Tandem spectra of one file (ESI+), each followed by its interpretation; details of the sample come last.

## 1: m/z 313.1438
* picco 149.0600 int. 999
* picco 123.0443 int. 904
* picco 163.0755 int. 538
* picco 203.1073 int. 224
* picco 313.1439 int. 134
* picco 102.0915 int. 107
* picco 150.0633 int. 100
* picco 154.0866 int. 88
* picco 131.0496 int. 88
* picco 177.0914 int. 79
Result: The ion is C19H21O4+. Elutes at 2.9 min.
Peak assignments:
- m/z 123.0443 C7H7O2+ (loss of C12H14O2)
- m/z 131.0496 C9H7O+ (loss of C10H14O3)
- m/z 149.0600 C9H9O2+ (loss of C10H12O2)
- m/z 163.0755 C10H11O2+ (loss of C9H10O2)
- m/z 177.0914 C11H13O2+ (loss of C8H8O2)
- m/z 203.1073 C13H15O2+ (loss of C6H6O2)
- m/z 313.1439 C19H21O4+ precursor

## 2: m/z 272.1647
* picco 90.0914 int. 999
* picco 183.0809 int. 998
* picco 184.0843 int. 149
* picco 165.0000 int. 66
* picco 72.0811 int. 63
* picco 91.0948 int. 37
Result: Likely formula C17H21NO2 ([M+H]+, ion C17H22NO2+). Elutes at 2.9 min.
Peak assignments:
- m/z 72.0811 C4H10N+
- m/z 90.0914 C4H12NO+ (loss of C13H10O)
- m/z 183.0809 C13H11O+ (loss of C4H11NO)
Possible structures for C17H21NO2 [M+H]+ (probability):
- CN(C)CCOC(c1ccccc1)c1ccccc1O (in silico): 0.17
- none of these: 0.83

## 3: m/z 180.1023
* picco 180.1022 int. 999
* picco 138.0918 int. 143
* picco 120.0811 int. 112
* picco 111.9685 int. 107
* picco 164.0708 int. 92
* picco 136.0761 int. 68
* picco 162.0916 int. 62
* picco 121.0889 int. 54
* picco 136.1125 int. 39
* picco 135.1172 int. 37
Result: The ion is C10H14NO2+. Elutes at 3.0 min.
Peak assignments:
- m/z 120.0811 C8H10N+ (loss of C2H4O2)
- m/z 121.0889 C8H11N+•
- m/z 136.0761 C8H10NO+ (loss of C2H4O)
- m/z 136.1125 C9H14N+ (loss of CO2)
- m/z 138.0918 C8H12NO+ (loss of C2H2O)
- m/z 162.0916 C10H12NO+ (loss of H2O)
- m/z 164.0708 C9H10NO2+ (loss of CH4)
- m/z 180.1022 C10H14NO2+ precursor

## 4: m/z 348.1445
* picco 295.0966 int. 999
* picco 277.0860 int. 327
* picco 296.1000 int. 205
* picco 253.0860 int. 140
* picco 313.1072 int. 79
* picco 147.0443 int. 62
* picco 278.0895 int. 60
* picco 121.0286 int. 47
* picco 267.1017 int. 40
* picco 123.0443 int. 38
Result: Likely formula C18H18O6 ([M+NH4]+, ion C18H22NO6+). Elutes at 3.0 min.
Peak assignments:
- m/z 121.0286 C7H5O2+
- m/z 147.0443 C9H7O2+
- m/z 253.0860 C16H13O3+ (loss of C2H9NO3)
- m/z 267.1017 C17H15O3+ (loss of CH7NO3)
- m/z 277.0860 C18H13O3+ (loss of H9NO3)
- m/z 295.0966 C18H15O4+ (loss of 2 H2O + NH3)
- m/z 313.1072 C18H17O5+ (loss of H2O + NH3)
Possible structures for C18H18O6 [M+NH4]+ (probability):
- O=C(O)CCc1ccc(Oc2cc(CCC(=O)O)ccc2O)cc1: 0.09
- O=C(O)CCc1ccc(O)c(-c2cc(CCC(=O)O)ccc2O)c1: 0.08
- O=C(O)CC(c1cccc(O)c1)C(CC(=O)O)c1cccc(O)c1 (in silico): 0.03
- none of these: 0.80

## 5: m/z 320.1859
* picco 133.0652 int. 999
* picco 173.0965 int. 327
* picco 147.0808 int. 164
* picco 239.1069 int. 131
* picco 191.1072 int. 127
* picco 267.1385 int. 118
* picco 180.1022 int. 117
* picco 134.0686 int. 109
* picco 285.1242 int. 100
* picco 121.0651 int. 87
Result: Likely formula C18H22O4 ([M+NH4]+, ion C18H26NO4+). Elutes at 3.0 min.
Peak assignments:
- m/z 121.0651 C8H9O+ (loss of C10H17NO3)
- m/z 133.0652 C9H9O+ (loss of C9H17NO3)
- m/z 147.0808 C10H11O+ (loss of C8H15NO3)
- m/z 173.0965 C12H13O+ (loss of C6H13NO3)
- m/z 180.1022 C10H14NO2+ (loss of C8H12O2)
- m/z 191.1072 C12H15O2+ (loss of C6H11NO2)
- m/z 239.1069 C16H15O2+ (loss of C2H11NO2)
- m/z 267.1385 C18H19O2+ (loss of 2 H2O + NH3)
Possible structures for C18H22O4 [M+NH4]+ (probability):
- Enterodiol, OCC(Cc1cccc(O)c1)C(CO)Cc1cccc(O)c1: 0.30
- 1,6-bis(4-hydroxyphenyl)hexane-1,6-diol, Oc1ccc(C(O)CCCCC(O)c2ccc(O)cc2)cc1: 0.04
- none of these: 0.66

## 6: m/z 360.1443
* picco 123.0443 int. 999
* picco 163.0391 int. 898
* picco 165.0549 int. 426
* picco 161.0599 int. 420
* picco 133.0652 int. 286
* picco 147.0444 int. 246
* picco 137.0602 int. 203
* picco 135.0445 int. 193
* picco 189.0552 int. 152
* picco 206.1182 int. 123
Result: The ion is C19H22NO6+. Elutes at 3.0 min.
Peak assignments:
- m/z 123.0443 C7H7O2+
- m/z 133.0652 C9H9O+
- m/z 135.0445 C8H7O2+
- m/z 137.0602 C8H9O2+
- m/z 147.0444 C9H7O2+
- m/z 161.0599 C10H9O2+ (loss of C9H13NO4)
- m/z 163.0391 C9H7O3+ (loss of C10H15NO3)
- m/z 165.0549 C9H9O3+ (loss of C10H13NO3)
- m/z 189.0552 C11H9O3+ (loss of C8H13NO3)
- m/z 206.1182 C12H16NO2+ (loss of C7H6O4)

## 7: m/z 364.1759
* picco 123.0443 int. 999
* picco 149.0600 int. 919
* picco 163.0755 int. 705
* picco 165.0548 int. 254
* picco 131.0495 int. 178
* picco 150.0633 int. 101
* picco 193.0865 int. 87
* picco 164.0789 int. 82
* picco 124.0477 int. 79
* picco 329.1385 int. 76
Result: Likely formula C19H22O6 ([M+NH4]+, ion C19H26NO6+). Elutes at 3.0 min.
Peak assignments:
- m/z 123.0443 C7H7O2+
- m/z 131.0495 C9H7O+
- m/z 149.0600 C9H9O2+
- m/z 163.0755 C10H11O2+
- m/z 165.0548 C9H9O3+ (loss of C10H17NO3)
- m/z 193.0865 C11H13O3+ (loss of C8H13NO3)
- m/z 329.1385 C19H21O5+ (loss of H2O + NH3)
Possible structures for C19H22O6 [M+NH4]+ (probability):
- Hirsutanonol, O=C(CCc1ccc(O)c(O)c1)CC(O)CCc1ccc(O)c(O)c1: 0.42
- 1,7-bis(3,4-dihydroxyphenyl)-6-hydroxyheptan-3-one, O=C(CCc1ccc(O)c(O)c1)CCC(O)Cc1ccc(O)c(O)c1: 0.28
- none of these: 0.30

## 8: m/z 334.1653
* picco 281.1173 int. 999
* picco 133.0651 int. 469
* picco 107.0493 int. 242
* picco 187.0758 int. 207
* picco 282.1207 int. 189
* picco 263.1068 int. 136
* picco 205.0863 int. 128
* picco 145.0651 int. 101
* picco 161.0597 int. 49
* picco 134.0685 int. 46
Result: Likely formula C18H20O5 ([M+NH4]+, ion C18H24NO5+). Elutes at 3.0 min.
Peak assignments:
- m/z 107.0493 C7H7O+
- m/z 133.0651 C9H9O+
- m/z 145.0651 C10H9O+ (loss of C8H15NO4)
- m/z 161.0597 C10H9O2+ (loss of C8H15NO3)
- m/z 187.0758 C12H11O2+ (loss of C6H13NO3)
- m/z 205.0863 C12H13O3+ (loss of C6H11NO2)
- m/z 263.1068 C18H15O2+ (loss of H9NO3)
- m/z 281.1173 C18H17O3+ (loss of 2 H2O + NH3)

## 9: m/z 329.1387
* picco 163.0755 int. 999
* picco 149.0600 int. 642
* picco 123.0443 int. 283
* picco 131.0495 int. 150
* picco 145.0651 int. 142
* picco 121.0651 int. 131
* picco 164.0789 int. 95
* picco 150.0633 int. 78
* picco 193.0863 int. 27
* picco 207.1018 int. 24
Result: The ion is C19H21O5+. Elutes at 3.0 min.
Peak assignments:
- m/z 121.0651 C8H9O+
- m/z 123.0443 C7H7O2+
- m/z 131.0495 C9H7O+ (loss of C10H14O4)
- m/z 145.0651 C10H9O+ (loss of C9H12O4)
- m/z 149.0600 C9H9O2+ (loss of C10H12O3)
- m/z 163.0755 C10H11O2+ (loss of C9H10O3)
Possible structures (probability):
- 1,7-bis(3,4-dihydroxyphenyl)-6-hydroxyheptan-3-one, O=C(CCc1ccc(O)c(O)c1)CCC(O)Cc1ccc(O)c(O)c1 as [M+H-H2O]+: 0.29
- Hirsutanonol, O=C(CCc1ccc(O)c(O)c1)CC(O)CCc1ccc(O)c(O)c1 as [M+H-H2O]+: 0.10
- hirsutanone, O=C(C=CCCc1ccc(O)c(O)c1)CCc1ccc(O)c(O)c1 as [M+H]+: 0.05
- none of these: 0.56

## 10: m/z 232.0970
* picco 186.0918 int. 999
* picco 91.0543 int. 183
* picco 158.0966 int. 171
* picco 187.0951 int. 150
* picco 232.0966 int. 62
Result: Likely formula C13H13NO3 ([M+H]+, ion C13H14NO3+). Elutes at 3.0 min.
Peak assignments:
- m/z 91.0543 C7H7+ (loss of C6H7NO3)
- m/z 158.0966 C11H12N+ (loss of C2H2O3)
- m/z 186.0918 C12H12NO+ (loss of CH2O2)
- m/z 232.0966 C13H14NO3+ precursor

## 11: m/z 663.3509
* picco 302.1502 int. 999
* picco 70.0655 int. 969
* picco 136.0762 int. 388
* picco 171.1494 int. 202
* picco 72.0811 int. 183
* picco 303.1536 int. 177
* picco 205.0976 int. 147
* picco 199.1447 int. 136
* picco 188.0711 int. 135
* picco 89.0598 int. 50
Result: Likely formula C35H46N6O7 ([M+H]+, ion C35H47N6O7+). Likely class: Polypeptides. Elutes at 3.1 min.
Peak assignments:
- m/z 70.0655 C4H8N+
- m/z 72.0811 C4H10N+
- m/z 136.0762 C8H10NO+
- m/z 171.1494 C9H19N2O+
- m/z 188.0711 C11H10NO2+
- m/z 199.1447 C10H19N2O2+
- m/z 205.0976 C11H13N2O2+
- m/z 302.1502 C16H20N3O3+
Possible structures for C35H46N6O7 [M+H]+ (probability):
- Tynorphin, CC(C)C(N)C(=O)NC(C(=O)NC(Cc1ccc(O)cc1)C(=O)N1CCCC1C(=O)NC(Cc1c[nH]c2ccccc12)C(=O)O)C(C)C: 0.48
- none of these: 0.52

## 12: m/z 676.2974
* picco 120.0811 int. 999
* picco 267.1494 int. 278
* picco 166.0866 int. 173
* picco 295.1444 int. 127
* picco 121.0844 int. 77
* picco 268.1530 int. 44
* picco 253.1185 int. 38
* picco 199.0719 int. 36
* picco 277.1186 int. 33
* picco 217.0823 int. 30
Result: The ion is C35H42N5O9+. Likely class: Carboxylic acids and derivatives. Elutes at 3.1 min.
Peak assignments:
- m/z 120.0811 C8H10N+
- m/z 166.0866 C9H12NO2+
- m/z 267.1494 C17H19N2O+
- m/z 295.1444 C18H19N2O2+

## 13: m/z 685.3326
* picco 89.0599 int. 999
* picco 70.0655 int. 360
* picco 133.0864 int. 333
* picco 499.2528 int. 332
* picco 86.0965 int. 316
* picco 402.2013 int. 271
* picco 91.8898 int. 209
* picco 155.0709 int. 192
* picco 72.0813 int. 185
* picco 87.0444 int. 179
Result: Likely formula C35H46N6O7 ([M+Na]+, ion C35H46N6NaO7+). Another ion of the same compound would help confirm this. Elutes at 3.1 min.
Peak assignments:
- m/z 70.0655 C4H8N+
- m/z 72.0813 C4H10N+
- m/z 86.0965 C5H12N+
- m/z 87.0444 C4H7O2+
- m/z 155.0709 C8H11O3+
- m/z 402.2013 C19H29N3NaO5+
- m/z 499.2528 C24H36N4NaO6+ (loss of C11H10N2O)

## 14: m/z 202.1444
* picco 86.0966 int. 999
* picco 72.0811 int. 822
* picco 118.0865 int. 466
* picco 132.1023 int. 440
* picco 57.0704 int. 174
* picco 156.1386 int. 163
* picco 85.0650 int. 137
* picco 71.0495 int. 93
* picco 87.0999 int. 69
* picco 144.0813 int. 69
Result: Likely formula C10H19NO3 ([M+H]+, ion C10H20NO3+). Elutes at 3.1 min.
Peak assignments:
- m/z 57.0704 C4H9+ (loss of C6H11NO3)
- m/z 71.0495 C4H7O+ (loss of C6H13NO2)
- m/z 72.0811 C4H10N+ (loss of C6H10O3)
- m/z 85.0650 C5H9O+ (loss of C5H11NO2)
- m/z 86.0966 C5H12N+ (loss of C5H8O3)
- m/z 118.0865 C5H12NO2+ (loss of C5H8O)
- m/z 132.1023 C6H14NO2+ (loss of C4H6O)
- m/z 156.1386 C9H18NO+ (loss of CH2O2)

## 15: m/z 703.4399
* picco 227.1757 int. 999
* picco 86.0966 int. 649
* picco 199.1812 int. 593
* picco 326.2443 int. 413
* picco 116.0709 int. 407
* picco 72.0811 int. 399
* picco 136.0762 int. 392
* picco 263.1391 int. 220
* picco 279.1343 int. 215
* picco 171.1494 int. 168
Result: Likely formula C36H58N6O8 ([M+H]+, ion C36H59N6O8+). Likely class: Carboxylic acids and derivatives. Elutes at 3.1 min.
Peak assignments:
- m/z 72.0811 C4H10N+
- m/z 86.0966 C5H12N+
- m/z 116.0709 C5H10NO2+
- m/z 136.0762 C8H10NO+
- m/z 171.1494 C9H19N2O+
- m/z 199.1812 C11H23N2O+
- m/z 227.1757 C12H23N2O2+
- m/z 263.1391 C14H19N2O3+
- m/z 279.1343 C14H19N2O4+
- m/z 326.2443 C17H32N3O3+
Possible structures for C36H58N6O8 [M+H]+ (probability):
- CC(C)CC(N)C(=O)NC(CC(C)C)C(=O)NC(C(=O)NC(C(=O)NC(Cc1ccc(O)cc1)C(=O)N1CCCC1C(=O)O)C(C)C)C(C)C (in silico): 0.14
- none of these: 0.86

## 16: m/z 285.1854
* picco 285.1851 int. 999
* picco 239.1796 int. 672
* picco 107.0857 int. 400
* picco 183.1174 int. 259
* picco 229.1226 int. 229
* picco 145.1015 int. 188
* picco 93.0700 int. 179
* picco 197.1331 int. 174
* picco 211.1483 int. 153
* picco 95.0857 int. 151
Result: The ion is C19H25O2+. Elutes at 3.1 min.
Peak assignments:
- m/z 93.0700 C7H9+ (loss of C12H16O2)
- m/z 95.0857 C7H11+ (loss of C12H14O2)
- m/z 107.0857 C8H11+ (loss of C11H14O2)
- m/z 145.1015 C11H13+ (loss of C8H12O2)
- m/z 183.1174 C14H15+ (loss of C5H10O2)
- m/z 197.1331 C15H17+ (loss of C4H8O2)
- m/z 211.1483 C16H19+ (loss of C3H6O2)
- m/z 229.1226 C15H17O2+ (loss of C4H8)
- m/z 239.1796 C18H23+ (loss of CH2O2)
- m/z 285.1851 C19H25O2+ precursor

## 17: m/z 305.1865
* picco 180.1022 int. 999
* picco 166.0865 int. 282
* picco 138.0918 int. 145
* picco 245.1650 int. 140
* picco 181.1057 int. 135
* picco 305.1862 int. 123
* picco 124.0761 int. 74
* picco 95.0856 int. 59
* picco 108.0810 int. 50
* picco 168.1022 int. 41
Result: The ion is C17H25N2O3+. Elutes at 3.1 min.
Peak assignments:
- m/z 95.0856 C7H11+
- m/z 108.0810 C7H10N+ (loss of C10H15NO3)
- m/z 124.0761 C7H10NO+ (loss of C10H15NO2)
- m/z 138.0918 C8H12NO+ (loss of C9H13NO2)
- m/z 166.0865 C9H12NO2+ (loss of C8H13NO)
- m/z 168.1022 C9H14NO2+ (loss of C8H11NO)
- m/z 180.1022 C10H14NO2+ (loss of C7H11NO)
- m/z 245.1650 C15H21N2O+ (loss of C2H4O2)
- m/z 305.1862 C17H25N2O3+ precursor

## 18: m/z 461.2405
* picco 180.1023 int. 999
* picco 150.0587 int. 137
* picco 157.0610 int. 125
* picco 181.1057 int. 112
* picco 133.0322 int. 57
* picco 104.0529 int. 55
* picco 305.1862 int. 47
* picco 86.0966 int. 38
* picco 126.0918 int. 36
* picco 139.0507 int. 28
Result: No confident match or formula. Elutes at 3.1 min.

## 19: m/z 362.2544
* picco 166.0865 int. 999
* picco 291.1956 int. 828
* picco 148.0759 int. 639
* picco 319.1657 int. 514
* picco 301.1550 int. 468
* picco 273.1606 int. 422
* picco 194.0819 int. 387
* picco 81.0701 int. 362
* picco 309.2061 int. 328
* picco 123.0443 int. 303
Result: The ion is C18H36NO6+. Elutes at 3.2 min.
Peak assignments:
- m/z 81.0701 C6H9+
- m/z 123.0443 C7H7O2+
- m/z 166.0865 C9H12NO2+ (loss of C9H24O4)
- m/z 194.0819 C10H12NO3+ (loss of C8H24O3)
- m/z 291.1956 C18H27O3+ (loss of H9NO3)
- m/z 309.2061 C18H29O4+ (loss of 2 H2O + NH3)

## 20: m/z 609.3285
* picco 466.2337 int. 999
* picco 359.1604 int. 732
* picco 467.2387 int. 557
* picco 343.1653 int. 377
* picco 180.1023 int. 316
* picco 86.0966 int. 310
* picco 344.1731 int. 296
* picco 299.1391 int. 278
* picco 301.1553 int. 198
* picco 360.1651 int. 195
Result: Likely formula C33H44N4O7 ([M+H]+, ion C33H45N4O7+). Likely class: Tetrapyrroles and derivatives. Elutes at 3.2 min.
Peak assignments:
- m/z 86.0966 C5H12N+
- m/z 180.1023 C10H14NO2+
- m/z 299.1391 C17H19N2O3+
- m/z 301.1553 C17H21N2O3+
- m/z 343.1653 C19H23N2O4+
- m/z 344.1731 C19H24N2O4+•
- m/z 359.1604 C19H23N2O5+
- m/z 466.2337 C26H32N3O5+ (loss of C7H13NO2)

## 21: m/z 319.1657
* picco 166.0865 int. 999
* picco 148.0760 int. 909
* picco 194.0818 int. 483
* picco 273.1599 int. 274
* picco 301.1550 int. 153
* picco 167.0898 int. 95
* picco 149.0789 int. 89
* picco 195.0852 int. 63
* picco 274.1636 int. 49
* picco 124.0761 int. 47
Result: The ion is C17H23N2O4+. Elutes at 3.2 min.
Peak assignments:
- m/z 124.0761 C7H10NO+ (loss of C10H13NO3)
- m/z 148.0760 C9H10NO+ (loss of C8H13NO3)
- m/z 166.0865 C9H12NO2+ (loss of C8H11NO2)
- m/z 194.0818 C10H12NO3+ (loss of C7H11NO)
- m/z 273.1599 C16H21N2O2+ (loss of CH2O2)
- m/z 301.1550 C17H21N2O3+ (loss of H2O)

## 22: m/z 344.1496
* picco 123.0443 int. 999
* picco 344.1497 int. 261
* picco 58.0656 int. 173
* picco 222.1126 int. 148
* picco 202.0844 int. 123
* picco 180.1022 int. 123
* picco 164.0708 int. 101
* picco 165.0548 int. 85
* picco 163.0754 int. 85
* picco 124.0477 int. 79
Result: The ion is C19H22NO5+. Elutes at 3.2 min.
Peak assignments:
- m/z 58.0656 C3H8N+
- m/z 123.0443 C7H7O2+
- m/z 163.0754 C10H11O2+ (loss of C9H11NO3)
- m/z 164.0708 C9H10NO2+ (loss of C10H12O3)
- m/z 165.0548 C9H9O3+ (loss of C10H13NO2)
- m/z 180.1022 C10H14NO2+ (loss of C9H8O3)
- m/z 222.1126 C12H16NO3+ (loss of C7H6O2)
- m/z 344.1497 C19H22NO5+ precursor

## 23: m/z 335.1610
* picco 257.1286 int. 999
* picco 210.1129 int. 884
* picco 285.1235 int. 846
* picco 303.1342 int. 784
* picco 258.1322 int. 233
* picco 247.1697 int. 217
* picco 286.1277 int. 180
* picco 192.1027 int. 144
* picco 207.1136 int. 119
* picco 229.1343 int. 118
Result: Likely formula C17H22N2O5 ([M+H]+, ion C17H23N2O5+). Elutes at 3.3 min.
Peak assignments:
- m/z 192.1027 C11H14NO2+ (loss of C6H9NO3)
- m/z 207.1136 C11H15N2O2+ (loss of C6H8O3)
- m/z 210.1129 C11H16NO3+ (loss of C6H7NO2)
- m/z 229.1343 C14H17N2O+ (loss of C3H6O4)
- m/z 247.1697 C16H23O2+ (loss of CN2O3)
- m/z 257.1286 C15H17N2O2+ (loss of C2H6O3)
- m/z 285.1235 C16H17N2O3+ (loss of CH6O2)
- m/z 303.1342 C16H19N2O4+ (loss of CH4O)

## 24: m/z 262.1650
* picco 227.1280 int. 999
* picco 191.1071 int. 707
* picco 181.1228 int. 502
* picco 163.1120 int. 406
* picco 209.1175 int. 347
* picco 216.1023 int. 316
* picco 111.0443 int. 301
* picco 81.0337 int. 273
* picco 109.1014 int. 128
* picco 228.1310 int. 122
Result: Likely formula C12H20O5 ([M+NH4]+, ion C12H24NO5+). Elutes at 3.3 min.
Peak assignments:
- m/z 81.0337 C5H5O+ (loss of C7H19NO4)
- m/z 109.1014 C8H13+ (loss of C4H11NO5)
- m/z 111.0443 C6H7O2+ (loss of C6H17NO3)
- m/z 163.1120 C11H15O+ (loss of CH9NO4)
- m/z 181.1228 C11H17O2+ (loss of CH7NO3)
- m/z 191.1071 C12H15O2+ (loss of H9NO3)
- m/z 209.1175 C12H17O3+ (loss of 2 H2O + NH3)
- m/z 227.1280 C12H19O4+ (loss of H2O + NH3)
Possible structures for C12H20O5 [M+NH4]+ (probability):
- 4-Oxododecanedioic acid, O=C(O)CCCCCCCC(=O)CCC(=O)O: 0.30
- 6-Oxododecanedioic acid, O=C(O)CCCCCC(=O)CCCCC(=O)O: 0.04
- none of these: 0.66

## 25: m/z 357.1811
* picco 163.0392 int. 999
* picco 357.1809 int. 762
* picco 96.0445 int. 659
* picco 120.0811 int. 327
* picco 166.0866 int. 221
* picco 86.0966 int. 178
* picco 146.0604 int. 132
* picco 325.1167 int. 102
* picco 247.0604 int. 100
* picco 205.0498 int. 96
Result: Best ion formula, uncertain: C20H25N2O4+. Another ion of the same compound would help confirm this. Elutes at 3.3 min.
Peak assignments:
- m/z 86.0966 C5H12N+
- m/z 96.0445 C5H6NO+
- m/z 120.0811 C8H10N+
- m/z 146.0604 C9H8NO+
- m/z 163.0392 C9H7O3+ (loss of C11H18N2O)
- m/z 166.0866 C9H12NO2+ (loss of C11H13NO2)
- m/z 205.0498 C11H9O4+ (loss of C9H16N2)
- m/z 357.1809 C20H25N2O4+ precursor

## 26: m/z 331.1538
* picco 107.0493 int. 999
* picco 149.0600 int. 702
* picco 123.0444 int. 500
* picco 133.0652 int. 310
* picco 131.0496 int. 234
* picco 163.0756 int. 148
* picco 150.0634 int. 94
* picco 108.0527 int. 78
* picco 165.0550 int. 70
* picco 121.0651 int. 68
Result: C19H22O5, [M+H]+: 3-Heptanone, 7-(3,4-dihydroxyphenyl)-5-hydroxy-1-(4-hydroxyphenyl)- or an isomer (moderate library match). O=C(CCc1ccc(O)cc1)CC(O)CCc1ccc(O)c(O)c1. Elutes at 3.3 min.
Peak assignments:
- m/z 107.0493 C7H7O+
- m/z 121.0651 C8H9O+
- m/z 123.0444 C7H7O2+
- m/z 131.0496 C9H7O+
- m/z 133.0652 C9H9O+ (loss of C10H14O4)
- m/z 149.0600 C9H9O2+ (loss of C10H14O3)
- m/z 163.0756 C10H11O2+ (loss of C9H12O3)
- m/z 165.0550 C9H9O3+ (loss of C10H14O2)

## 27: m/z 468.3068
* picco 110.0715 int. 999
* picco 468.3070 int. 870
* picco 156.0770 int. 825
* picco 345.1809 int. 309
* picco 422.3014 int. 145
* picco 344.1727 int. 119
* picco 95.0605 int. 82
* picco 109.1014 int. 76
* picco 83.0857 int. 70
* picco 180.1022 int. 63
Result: Likely formula C24H41N3O6 ([M+H]+, ion C24H42N3O6+). Elutes at 3.3 min.
Peak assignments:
- m/z 83.0857 C6H11+
- m/z 95.0605 C5H7N2+
- m/z 109.1014 C8H13+
- m/z 110.0715 C5H8N3+
- m/z 156.0770 C6H10N3O2+
- m/z 180.1022 C10H14NO2+
- m/z 422.3014 C23H40N3O4+ (loss of CH2O2)
- m/z 468.3070 C24H42N3O6+ precursor

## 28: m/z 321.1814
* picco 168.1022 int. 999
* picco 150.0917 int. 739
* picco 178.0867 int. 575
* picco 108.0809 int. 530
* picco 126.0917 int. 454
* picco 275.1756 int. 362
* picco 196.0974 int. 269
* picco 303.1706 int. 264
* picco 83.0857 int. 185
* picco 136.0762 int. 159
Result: Likely formula C17H24N2O4 ([M+H]+, ion C17H25N2O4+). Elutes at 3.3 min.
Peak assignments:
- m/z 83.0857 C6H11+
- m/z 108.0809 C7H10N+
- m/z 126.0917 C7H12NO+ (loss of C10H13NO3)
- m/z 136.0762 C8H10NO+ (loss of C9H15NO3)
- m/z 150.0917 C9H12NO+ (loss of C8H13NO3)
- m/z 168.1022 C9H14NO2+ (loss of C8H11NO2)
- m/z 178.0867 C10H12NO2+ (loss of C7H13NO2)
- m/z 196.0974 C10H14NO3+ (loss of C7H11NO)
- m/z 275.1756 C16H23N2O2+ (loss of CH2O2)
- m/z 303.1706 C17H23N2O3+ (loss of H2O)

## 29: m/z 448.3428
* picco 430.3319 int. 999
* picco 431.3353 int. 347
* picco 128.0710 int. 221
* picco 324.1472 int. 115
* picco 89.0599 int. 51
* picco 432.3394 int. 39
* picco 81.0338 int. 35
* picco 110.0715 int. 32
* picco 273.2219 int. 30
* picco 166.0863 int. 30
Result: The ion is C27H46NO4+. Likely class: Steroids and steroid derivatives. Elutes at 3.4 min.
Peak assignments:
- m/z 128.0710 C6H10NO2+
- m/z 430.3319 C27H44NO3+ (loss of H2O)

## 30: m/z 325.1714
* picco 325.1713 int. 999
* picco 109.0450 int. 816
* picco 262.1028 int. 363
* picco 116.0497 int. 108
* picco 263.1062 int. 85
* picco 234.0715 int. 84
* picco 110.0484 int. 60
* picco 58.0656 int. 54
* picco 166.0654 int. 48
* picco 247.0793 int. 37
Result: Level 2: Citalopram | C20H21FN2O | [M+H]+ | CN(C)CCCC1(c2ccc(F)cc2)OCc2cc(C#N)ccc21. Elutes at 3.5 min.
Peak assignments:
- m/z 58.0656 C3H8N+ dimethyliminium
- m/z 109.0450 C7H6F+ fluorobenzyl
- m/z 116.0497 C8H6N+
- m/z 166.0654 C12H8N+ (loss of C8H14FNO)
- m/z 262.1028 C18H13FN+ (loss of C2H9NO)
- m/z 325.1713 C20H22FN2O+ precursor

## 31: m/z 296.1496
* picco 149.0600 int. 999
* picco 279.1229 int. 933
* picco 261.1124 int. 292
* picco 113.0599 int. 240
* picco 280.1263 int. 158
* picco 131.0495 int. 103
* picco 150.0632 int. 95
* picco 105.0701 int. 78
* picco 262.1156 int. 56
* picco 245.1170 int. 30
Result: Likely formula C15H18O5 ([M+NH4]+, ion C15H22NO5+). Elutes at 3.5 min.
Peak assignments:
- m/z 105.0701 C8H9+ (loss of C7H13NO5)
- m/z 113.0599 C6H9O2+ (loss of C9H13NO3)
- m/z 131.0495 C9H7O+ (loss of C6H15NO4)
- m/z 149.0600 C9H9O2+ (loss of C6H13NO3)
- m/z 261.1124 C15H17O4+ (loss of H2O + NH3)
- m/z 279.1229 C15H19O5+ (loss of NH3)
Possible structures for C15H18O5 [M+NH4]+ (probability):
- CC(CC(=O)CC(C)c1ccc(C(=O)O)cc1)C(=O)O (in silico): 0.12
- none of these: 0.88

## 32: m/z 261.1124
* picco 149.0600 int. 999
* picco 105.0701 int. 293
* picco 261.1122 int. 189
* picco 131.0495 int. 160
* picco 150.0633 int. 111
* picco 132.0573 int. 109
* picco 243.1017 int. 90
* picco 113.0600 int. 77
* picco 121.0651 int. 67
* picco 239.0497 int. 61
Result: The ion is C15H17O4+. Elutes at 3.5 min.
Peak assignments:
- m/z 105.0701 C8H9+ (loss of C7H8O4)
- m/z 113.0600 C6H9O2+ (loss of C9H8O2)
- m/z 121.0651 C8H9O+ (loss of C7H8O3)
- m/z 131.0495 C9H7O+ (loss of C6H10O3)
- m/z 132.0573 C9H8O+•
- m/z 149.0600 C9H9O2+ (loss of C6H8O2)
- m/z 243.1017 C15H15O3+ (loss of H2O)
- m/z 261.1122 C15H17O4+ precursor

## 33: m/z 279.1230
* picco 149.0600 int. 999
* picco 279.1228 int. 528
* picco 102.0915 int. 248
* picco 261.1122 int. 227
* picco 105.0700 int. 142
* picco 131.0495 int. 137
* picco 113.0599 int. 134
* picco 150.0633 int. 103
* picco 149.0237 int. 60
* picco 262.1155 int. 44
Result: The ion is C15H19O5+. Possibly an in-source product of scan 31. Elutes at 3.5 min.
Peak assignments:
- m/z 105.0700 C8H9+ (loss of C7H10O5)
- m/z 113.0599 C6H9O2+ (loss of C9H10O3)
- m/z 131.0495 C9H7O+ (loss of C6H12O4)
- m/z 149.0237 C8H5O3+ (loss of C7H14O2)
- m/z 149.0600 C9H9O2+ (loss of C6H10O3)
- m/z 261.1122 C15H17O4+ (loss of H2O)
- m/z 279.1228 C15H19O5+ precursor

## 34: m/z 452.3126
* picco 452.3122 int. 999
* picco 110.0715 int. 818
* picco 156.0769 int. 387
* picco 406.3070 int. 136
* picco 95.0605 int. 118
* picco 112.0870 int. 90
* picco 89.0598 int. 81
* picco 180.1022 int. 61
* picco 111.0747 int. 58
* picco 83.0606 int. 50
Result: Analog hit: FA 18:2 amide of histidine | [M+H]+ | delta +34.0055 | +H2O2. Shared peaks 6, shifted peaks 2. Likely C24H41N3O5, observed as [M+H]+. The link is tentative. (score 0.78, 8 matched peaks). Elutes at 3.5 min.
Peak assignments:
- m/z 83.0606 C4H7N2+
- m/z 95.0605 C5H7N2+
- m/z 110.0715 C5H8N3+
- m/z 112.0870 C5H10N3+
- m/z 156.0769 C6H10N3O2+
- m/z 406.3070 C23H40N3O3+ (loss of CH2O2)
- m/z 452.3122 C24H42N3O5+ precursor

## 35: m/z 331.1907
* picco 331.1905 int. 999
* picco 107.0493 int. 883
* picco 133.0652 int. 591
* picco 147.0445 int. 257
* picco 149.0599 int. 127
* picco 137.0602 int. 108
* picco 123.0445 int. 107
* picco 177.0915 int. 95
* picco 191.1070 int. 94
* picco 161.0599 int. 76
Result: The ion is C20H27O4+. Elutes at 3.5 min.
Peak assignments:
- m/z 107.0493 C7H7O+
- m/z 123.0445 C7H7O2+
- m/z 133.0652 C9H9O+ (loss of C11H18O3)
- m/z 137.0602 C8H9O2+ (loss of C12H18O2)
- m/z 147.0445 C9H7O2+ (loss of C11H20O2)
- m/z 149.0599 C9H9O2+ (loss of C11H18O2)
- m/z 161.0599 C10H9O2+ (loss of C10H18O2)
- m/z 177.0915 C11H13O2+ (loss of C9H14O2)
- m/z 191.1070 C12H15O2+ (loss of C8H12O2)
- m/z 331.1905 C20H27O4+ precursor

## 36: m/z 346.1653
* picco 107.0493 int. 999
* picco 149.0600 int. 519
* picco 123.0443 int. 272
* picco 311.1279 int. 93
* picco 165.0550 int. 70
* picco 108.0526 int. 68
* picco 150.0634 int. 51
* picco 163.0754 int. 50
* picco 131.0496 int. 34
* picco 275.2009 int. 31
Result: Likely formula C19H20O5 ([M+NH4]+, ion C19H24NO5+). Likely class: Diarylheptanoids. Elutes at 3.5 min.
Peak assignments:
- m/z 107.0493 C7H7O+
- m/z 123.0443 C7H7O2+
- m/z 149.0600 C9H9O2+ (loss of C10H15NO3)
- m/z 163.0754 C10H11O2+ (loss of C9H13NO3)
- m/z 165.0550 C9H9O3+ (loss of C10H15NO2)
- m/z 311.1279 C19H19O4+ (loss of H2O + NH3)

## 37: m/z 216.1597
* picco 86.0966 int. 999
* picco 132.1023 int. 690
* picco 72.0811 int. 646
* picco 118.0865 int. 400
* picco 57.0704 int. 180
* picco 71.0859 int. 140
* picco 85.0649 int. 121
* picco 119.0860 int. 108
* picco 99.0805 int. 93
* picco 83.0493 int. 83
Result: Likely formula C11H21NO3 ([M+H]+, ion C11H22NO3+). Elutes at 3.6 min.
Peak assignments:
- m/z 57.0704 C4H9+ (loss of C7H13NO3)
- m/z 71.0859 C5H11+ (loss of C6H11NO3)
- m/z 72.0811 C4H10N+ (loss of C7H12O3)
- m/z 83.0493 C5H7O+ (loss of C6H15NO2)
- m/z 85.0649 C5H9O+ (loss of C6H13NO2)
- m/z 86.0966 C5H12N+ (loss of C6H10O3)
- m/z 99.0805 C6H11O+ (loss of C5H11NO2)
- m/z 118.0865 C5H12NO2+ (loss of C6H10O)
- m/z 119.0860 C9H11+ (loss of C2H11NO3)
- m/z 132.1023 C6H14NO2+ (loss of C5H8O)

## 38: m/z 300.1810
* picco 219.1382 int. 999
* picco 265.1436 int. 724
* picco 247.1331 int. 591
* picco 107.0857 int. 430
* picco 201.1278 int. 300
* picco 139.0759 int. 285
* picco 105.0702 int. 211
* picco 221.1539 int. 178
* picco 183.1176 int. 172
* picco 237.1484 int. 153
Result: The ion is C15H26NO5+. Elutes at 3.6 min.
Peak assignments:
- m/z 105.0702 C8H9+ (loss of C7H17NO5)
- m/z 107.0857 C8H11+ (loss of C7H15NO5)
- m/z 139.0759 C8H11O2+ (loss of C7H15NO3)
- m/z 183.1176 C14H15+ (loss of CH11NO5)
- m/z 201.1278 C14H17O+ (loss of CH9NO4)
- m/z 219.1382 C14H19O2+ (loss of CH7NO3)
- m/z 221.1539 C14H21O2+ (loss of CH5NO3)
- m/z 237.1484 C14H21O3+ (loss of CH5NO2)
- m/z 247.1331 C15H19O3+ (loss of 2 H2O + NH3)
- m/z 265.1436 C15H21O4+ (loss of H2O + NH3)

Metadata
Species: Homo sapiens
MS platform: Q Exactive
Preparation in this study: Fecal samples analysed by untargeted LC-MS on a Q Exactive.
Study design: Untargeted LC-MS metabolomics of stool samples from people with inflammatory bowel disease. The runs include solvent blanks and pooled QC mixes alongside the fecal samples. No intervention or comparison groups are defined.
Clinical group: inflammatory bowel disease
Material: feces
Project: IBD Stool Samples Metabolomics
